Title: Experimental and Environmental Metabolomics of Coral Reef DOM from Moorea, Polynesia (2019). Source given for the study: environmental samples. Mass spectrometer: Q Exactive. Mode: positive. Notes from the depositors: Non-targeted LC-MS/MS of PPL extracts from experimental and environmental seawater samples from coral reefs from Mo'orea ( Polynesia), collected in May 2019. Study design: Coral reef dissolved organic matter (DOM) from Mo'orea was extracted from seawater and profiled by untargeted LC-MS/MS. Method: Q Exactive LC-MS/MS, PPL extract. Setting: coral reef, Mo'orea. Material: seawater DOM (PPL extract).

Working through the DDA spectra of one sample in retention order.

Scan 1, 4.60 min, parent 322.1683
(84.0446;13)(C4H6NO+) (85.0650;3) (102.0550;6)(C4H8NO2+) (109.1012;12)(C8H13+) (118.0321;3) (125.0962;10)(C8H13O+) (136.0428;15)(C4H10NO2S+) (144.0656;100)(C6H10NO3+) (146.0271;5)(C5H8NO2S+) (159.0838;11)(C8H15OS+) (160.0428;4)(C6H10NO2S+) (176.0378;4)(C6H10NO3S+) (178.0533;14)(C6H12NO3S+) (286.1473;4)(C14H24NO3S+) (304.1571;7)(C14H26NO4S+) (322.1663;8)(precursor)
Call: C14H28NO5S+; most likely C14H27NO5S as [M+H]+. No structure assigned.

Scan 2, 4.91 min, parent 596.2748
(84.0447;4)(C4H6NO+) (86.0966;40)(C5H12N+) (102.0550;4)(C4H8NO2+) (104.0529;21)(C4H10NS+) (113.0710;39)(C5H9N2O+) (120.0809;100)(C8H10N+) (130.0500;8)(C5H8NO3+) (148.0605;53)(C5H10NO4+) (161.0744;24)(C6H13N2OS+) (189.0693;17) (233.1650;70)(C14H21N2O+) (261.1599;31)(C15H21N2O2+) (271.1811;4) (279.1011;12) (299.1751;3) (318.1814;50)(C17H24N3O3+) (336.1219;9)(C12H22N3O6S+) (373.2236;13)(C20H29N4O3+) (421.2274;5)(C21H33N4O3S+) (449.2173;4) (596.2752;5)(precursor)
Call: C27H42N5O8S+; most likely C27H41N5O8S as [M+H]+. No structure assigned.

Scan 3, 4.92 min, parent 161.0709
(101.0597;2) (106.0651;25)(C7H8N+) (132.0683;7)(C8H8N2+•) (133.0760;68)(C8H9N2+) (161.0710;100)(precursor)
Call: C9H9N2O+; most likely C9H8N2O as [M+H]+. No structure assigned.
Ranked candidates for C9H8N2O [M+H]+: N-(1H-indol-3-yl)formamide, O=CNc1c[nH]c2ccccc12 (0.20); 4-(1,3-oxazol-5-yl)aniline, Nc1ccc(-c2cnco2)cc1 (0.04); none of these (0.76)

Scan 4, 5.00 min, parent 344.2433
(81.0701;10)(C6H9+) (85.0286;100)(C4H5O2+) (95.0856;7)(C7H11+) (119.0857;3) (121.1012;3) (123.1169;5)(C9H15+) (137.1326;3) (144.1020;3) (147.1169;7)(C11H15+) (157.0498;12)(C7H9O4+) (165.1275;5)(C11H17O+) (217.1224;3) (245.1174;5) (249.1122;3) (263.1297;8) (267.1593;16)(C15H23O4+) (281.1407;5) (291.1250;9) (309.1358;13) (327.1466;7) (344.2461;63)(precursor)
Call: [M+H]+ of CAR 11:1;O, C18H33NO5 (rule-based lipid annotation).

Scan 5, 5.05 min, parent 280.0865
(97.1013;5) (99.0441;6)(C5H7O2+) (107.0856;3) (125.0962;9)(C8H13O+) (134.0461;3) (165.0232;3)(C6H5N4S+) (171.1017;5) (181.0417;6) (182.0497;31)(C6H8N5S+) (189.1123;9) (210.1490;7) (217.0544;5)(C10H9N4S+) (227.1279;18) (234.0811;68)(C10H12N5S+) (234.1128;2) (245.1386;13) (262.0761;53)(C11H12N5OS+) (280.0867;100)(precursor)
Call: C11H14N5O2S+; most likely C11H13N5O2S as [M+H]+. No structure assigned.
Ranked candidates for C11H13N5O2S [M+H]+: CSc1nc(NCC=C(C)C(=O)O)c2[nH]cnc2n1 (in silico) (0.22); none of these (0.78)

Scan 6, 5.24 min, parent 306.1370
(76.0218;7)(C2H6NS+) (79.0544;6)(C6H7+) (81.0700;9)(C6H9+) (93.0700;18)(C7H9+) (95.0856;5)(C7H11+) (97.0285;12)(C5H5O2+) (99.0805;11)(C6H11O+) (105.0006;6)(C3H5O2S+) (107.0856;5)(C8H11+) (111.0441;8)(C6H7O2+) (113.0597;9)(C6H9O2+) (121.0649;11)(C8H9O+) (121.1012;32)(C9H13+) (122.0271;100)(C3H8NO2S+) (125.0597;6)(C7H9O2+) (131.0856;34)(C10H11+) (139.1117;6)(C9H15O+) (146.0270;8)(C5H8NO2S+) (149.0962;86)(C10H13O+) (167.1068;100)(C10H15O2+) (185.1173;69)(C10H17O3+) (189.0941;11)(C9H17O2S+) (217.0895;15)(C10H17O3S+) (242.1209;6)(C12H20NO2S+) (270.1159;11)(C13H20NO3S+) (288.1266;19)(C13H22NO4S+) (288.1618;7) (306.1359;22)(precursor)
Call: C13H24NO5S+; most likely C13H23NO5S as [M+H]+. No structure assigned.

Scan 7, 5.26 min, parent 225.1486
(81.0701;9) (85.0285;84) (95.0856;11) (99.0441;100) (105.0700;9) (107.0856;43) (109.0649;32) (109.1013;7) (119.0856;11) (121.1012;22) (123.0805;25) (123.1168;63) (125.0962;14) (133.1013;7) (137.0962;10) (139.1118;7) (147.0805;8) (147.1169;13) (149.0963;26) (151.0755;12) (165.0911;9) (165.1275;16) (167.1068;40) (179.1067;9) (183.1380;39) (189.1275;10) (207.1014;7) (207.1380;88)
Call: Unassigned.

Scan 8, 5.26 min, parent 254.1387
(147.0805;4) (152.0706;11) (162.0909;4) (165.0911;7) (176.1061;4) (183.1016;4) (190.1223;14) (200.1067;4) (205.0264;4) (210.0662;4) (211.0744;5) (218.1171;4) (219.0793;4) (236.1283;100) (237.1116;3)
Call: Unknown.

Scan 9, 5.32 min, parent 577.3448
(86.0966;100)(C5H12N+) (101.0711;5)(C4H9N2O+) (120.0809;4)(C8H10N+) (129.1023;3) (173.1286;73)(C8H17N2O2+) (201.1235;53)(C9H17N2O3+) (215.1395;7)(C10H19N2O3+) (243.1342;4)(C11H19N2O4+) (245.1862;92)(C12H25N2O3+) (269.1500;3) (269.1861;4) (314.2077;17)(C15H28N3O4+) (445.3026;5)(C21H41N4O6+)
Call: C26H49N4O10+; most likely C26H48N4O10 as [M+H]+. No structure assigned.

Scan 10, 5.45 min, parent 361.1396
(107.0857;4)(C8H11+) (109.0649;3) (135.0806;3) (178.0863;9)(C10H12NO2+) (185.1084;5)(C12H13N2+) (199.1241;7)(C13H15N2+) (200.0945;8) (206.1259;5) (213.1025;7)(C13H13N2O+) (227.1190;14)(C14H15N2O+) (233.1170;4)(C14H17O3+) (234.1212;6) (241.0973;5)(C14H13N2O2+) (252.1312;7) (255.1133;43)(C15H15N2O2+) (264.1677;4) (272.1733;4) (273.1237;100)(C15H17N2O3+) (283.1081;39)(C16H15N2O3+) (290.1833;8) (297.1209;4) (301.1186;46)(C16H17N2O4+) (308.1938;15) (315.1329;12) (326.2043;11) (333.1446;17)(C17H21N2O5+) (343.1252;12) (361.1362;33)(precursor)
Call: C18H21N2O6+; most likely C18H20N2O6 as [M+H]+. No structure assigned.
Ranked candidates for C18H20N2O6 [M+H]+: CC1=C(CCC(=O)O)C(=Cc2[nH]c(C=O)c(C)c2CCC(=O)O)NC1=O (in silico) (0.09); Cc1c(-c2[nH]c(C=O)c(CCC(=O)O)c2C)[nH]c(C=O)c1CCC(=O)O (in silico) (0.03); Cc1c(C=O)[nH]c(-c2[nH]c(C=O)c(C)c2CCC(=O)O)c1CCC(=O)O (in silico) (0.03); none of these (0.85)

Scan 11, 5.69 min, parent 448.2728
(81.0701;20)(C6H9+) (93.0700;3) (95.0856;17)(C7H11+) (107.0856;5)(C8H11+) (108.0114;6)(C2H6NO2S+) (109.1013;17)(C8H13+) (121.1013;5)(C9H13+) (123.1169;15)(C9H15+) (126.0220;100)(C2H8NO3S+) (135.1169;7)(C10H15+) (137.1326;11)(C10H17+) (147.1170;3) (149.1327;5)(C11H17+) (163.1482;3) (191.1797;3) (259.2423;5)(C19H31+) (277.2528;11)(C19H33O+) (295.2635;13)(C19H35O2+) (305.2476;3) (378.2307;3) (430.2633;12)(C22H40NO5S+) (448.2718;39)(precursor)
Call: Ion formula C22H42NO6S+; adduct and structure open.

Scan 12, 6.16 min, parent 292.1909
(83.0847;7)(C6H11+) (84.0881;4) (95.0855;4) (97.1012;3) (119.0856;3) (155.1066;5)(C9H15O2+) (175.1482;3) (179.1067;5)(C11H15O2+) (185.1325;3) (193.1587;15)(C13H21O+) (194.1174;4)(C11H16NO2+) (221.1537;20)(C14H21O2+) (239.1642;19)(C14H23O3+) (256.1696;21)(C17H22NO+) (257.1745;5) (274.0442;8) (274.1802;100)(C17H24NO2+) (292.1909;90)(precursor)
Call: C17H26NO3+; most likely C17H25NO3 as [M+H]+. No structure assigned.

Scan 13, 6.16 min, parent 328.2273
(83.0493;5)(C5H7O+) (94.0652;47)(C6H8N+) (95.0856;12)(C7H11+) (105.0700;6)(C8H9+) (107.0855;8)(C8H11+) (109.0649;5)(C7H9O+) (119.0855;5)(C9H11+) (121.0649;6)(C8H9O+) (136.1122;57)(C9H14N+) (154.1229;6)(C9H16NO+) (173.0962;9)(C12H13O+) (175.1121;7)(C12H15O+) (188.1434;9)(C13H18N+) (205.1225;5)(C13H17O2+) (215.1072;5)(C14H15O2+) (216.1385;43)(C14H18NO+) (219.1381;6)(C14H19O2+) (229.1227;6)(C15H17O2+) (233.1175;9) (247.1333;13) (251.1277;8) (265.1435;12) (275.1278;13) (279.1231;5) (293.1384;27) (310.2165;43)(C21H28NO+) (311.1488;23) (328.2273;100)(precursor)
Call: C21H30NO2+; most likely C21H29NO2 as [M+H]+. No structure assigned.

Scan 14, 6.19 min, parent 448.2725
(81.0701;21)(C6H9+) (83.0493;6) (93.0699;9)(C7H9+) (95.0491;8) (95.0855;24)(C7H11+) (99.0442;7) (105.0699;6)(C8H9+) (107.0857;11)(C8H11+) (108.0113;5)(C2H6NO2S+) (109.0650;6) (109.1012;21)(C8H13+) (119.0857;7)(C9H11+) (121.1011;9)(C9H13+) (123.1169;16)(C9H15+) (126.0220;100)(C2H8NO3S+) (133.1014;7)(C10H13+) (135.0805;6) (135.1169;8)(C10H15+) (137.0595;5)(C8H9O2+) (137.1324;12)(C10H17+) (145.1012;5) (149.0966;5) (149.1327;6)(C11H17+) (277.2531;12)(C19H33O+) (295.2634;15) (413.1571;5) (430.2663;12) (431.1629;8)
Call: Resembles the [M+H]+ spectrum of FA 19:2 amide of taurine (m/z 402.2673); the precursor differs by +CH2O2. So [M+H]+ of C22H41NO6S. The scaffold is a hypothesis.

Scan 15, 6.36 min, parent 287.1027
(131.0856;3) (135.0804;4) (163.0754;4) (177.0911;7)(C11H13O2+) (179.0603;9)(C12H7N2+) (181.0751;4) (191.1067;3) (195.1024;4) (205.0859;4) (211.0868;15)(C13H11N2O+) (213.0668;3) (237.1124;5) (255.0766;100)(C14H11N2O3+) (287.1021;48)(precursor)
Call: C15H15N2O4+; most likely C15H14N2O4 as [M+H]+. No structure assigned.
Ranked candidates for C15H14N2O4 [M+H]+: COC(OC)c1nc(C(=O)O)cc2c1[nH]c1ccccc12 (in silico) (0.14); none of these (0.86)

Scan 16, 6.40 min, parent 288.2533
(81.0701;3)(C6H9+) (85.0285;28)(C4H5O2+) (85.1013;3)(C6H13+) (95.0856;4)(C7H11+) (109.1012;1)(C8H13+) (113.0961;2)(C7H13O+) (127.1118;1) (144.1021;1) (155.1431;29)(C10H19O+) (174.1490;1)(C9H20NO2+) (229.1436;4) (235.1332;2) (253.1437;2) (256.0790;1) (288.2531;100)(precursor)
Call: Ion formula C16H34NO3+; adduct and structure open.

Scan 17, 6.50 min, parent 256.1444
(91.0543;10)(C7H7+) (93.0699;4) (121.0648;100)(C8H9O+) (138.0914;19)(C8H12NO+) (164.1070;7)(C10H14NO+) (256.1449;77)(precursor)
Call: Ion formula C15H18N3O+; adduct and structure open.

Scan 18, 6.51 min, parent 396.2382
(79.0545;9)(C6H7+) (85.0286;95)(C4H5O2+) (91.0543;8)(C7H7+) (93.0700;12)(C7H9+) (105.0700;10)(C8H9+) (107.0492;18)(C7H7O+) (107.0855;9)(C8H11+) (119.0857;9)(C9H11+) (130.0864;22)(C6H12NO2+) (135.0805;9)(C9H11O+) (147.1170;24)(C11H15+) (161.1326;12)(C12H17+) (171.1170;22)(C13H15+) (189.1275;14)(C13H17O+) (199.1118;11)(C14H15O+) (217.1229;11)(C14H17O2+) (249.1120;8)(C14H17O4+) (269.1544;12)(C18H21O2+) (291.1590;21)(C17H23O4+) (297.1496;11)(C19H21O3+) (315.1593;22)(C19H23O4+) (319.1551;10)(C18H23O5+) (333.1708;16)(C19H25O5+) (337.1284;54) (343.1549;22) (361.1648;46) (379.1766;27) (396.2398;100)(precursor)
Call: acylcarnitine; CAR 14:4;O2; C21H33NO6; [M+H]+. The places of the oxygens and of any double bond are not determined.

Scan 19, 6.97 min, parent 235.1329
(81.0701;11)(C6H9+) (93.0699;12)(C7H9+) (95.0492;11)(C6H7O+) (95.0856;12)(C7H11+) (105.0700;17)(C8H9+) (107.0856;16)(C8H11+) (119.0856;19)(C9H11+) (123.0441;30)(C7H7O2+) (131.0856;12)(C10H11+) (133.1013;17)(C10H13+) (135.0804;11) (147.0805;16)(C10H11O+) (147.1169;12)(C11H15+) (151.0754;16)(C9H11O2+) (157.1013;12)(C12H13+) (161.0963;15)(C11H13O+) (161.1325;13)(C12H17+) (171.1168;17)(C13H15+) (175.0755;13)(C11H11O2+) (175.1118;27)(C12H15O+) (179.0705;10) (189.1274;30)(C13H17O+) (193.1225;11) (199.1120;10)(C14H15O+) (203.1066;49)(C13H15O2+) (217.0874;14) (217.1225;31)(C14H17O2+) (235.1327;100)(precursor)
Call: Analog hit: parthenolide | C=C1C(=O)OC2C1CCC(C)=CCCC1(C)OC21 | [M+H]+ | delta -14.0157 | -CH2. Ion C14H19O3+, neutral C14H18O3. The formula is firmer than the structure.

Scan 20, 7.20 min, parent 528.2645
(81.0337;14)(C5H5O+) (81.0701;3) (85.0286;61)(C4H5O2+) (87.0078;27)(C3H3O3+) (89.0598;3) (95.0856;3) (97.0285;44)(C5H5O2+) (99.0441;15)(C5H7O2+) (105.0183;81)(C3H5O4+) (107.0856;3) (109.0285;38)(C6H5O2+) (109.1012;3) (115.0390;17)(C5H7O3+) (127.0390;100)(C6H7O3+) (133.0496;8)(C5H9O4+) (145.0497;16)(C6H9O4+) (150.0762;6)(C5H12NO4+) (159.0289;7)(C6H7O5+) (213.0390;3) (219.0501;4)(C8H11O7+) (231.0501;31)(C9H11O7+) (249.0607;4)
Call: C22H42NO13+; most likely C22H38O13 as [M+NH4]+. No structure assigned.

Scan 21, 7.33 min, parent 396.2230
(81.0337;15)(C5H5O+) (81.0701;9)(C6H9+) (85.0286;81)(C4H5O2+) (87.0078;28)(C3H3O3+) (93.0700;9)(C7H9+) (97.0285;37)(C5H5O2+) (99.0441;21)(C5H7O2+) (101.0599;10)(C5H9O2+) (105.0184;69)(C3H5O4+) (107.0857;11)(C8H11+) (109.0285;29)(C6H5O2+) (119.0856;10)(C9H11+) (127.0391;100)(C6H7O3+) (145.0496;31)(C6H9O4+) (159.0292;13)(C6H7O5+) (231.0500;29) (269.1540;9) (297.1489;10) (301.1437;12) (315.1594;18) (315.1962;10) (319.1545;14) (333.1701;18) (343.1542;20) (343.1912;14) (361.1649;36) (361.2022;17) (379.1740;32)
Call: C17H34NO9+; most likely C17H30O9 as [M+NH4]+. No structure assigned.

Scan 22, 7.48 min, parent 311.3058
(81.0700;3) (83.0856;4) (93.0699;3) (95.0856;4)(C7H11+) (97.1013;7)(C7H13+) (107.0856;5)(C8H11+) (109.1013;4) (119.0856;3) (121.1012;4)(C9H13+) (125.0962;4) (140.1070;12)(C8H14NO+) (210.1851;5)(C13H24NO+) (252.2323;100)(C16H30NO+) (311.3058;78)(precursor)
Call: Ion formula C19H39N2O+; adduct and structure open.
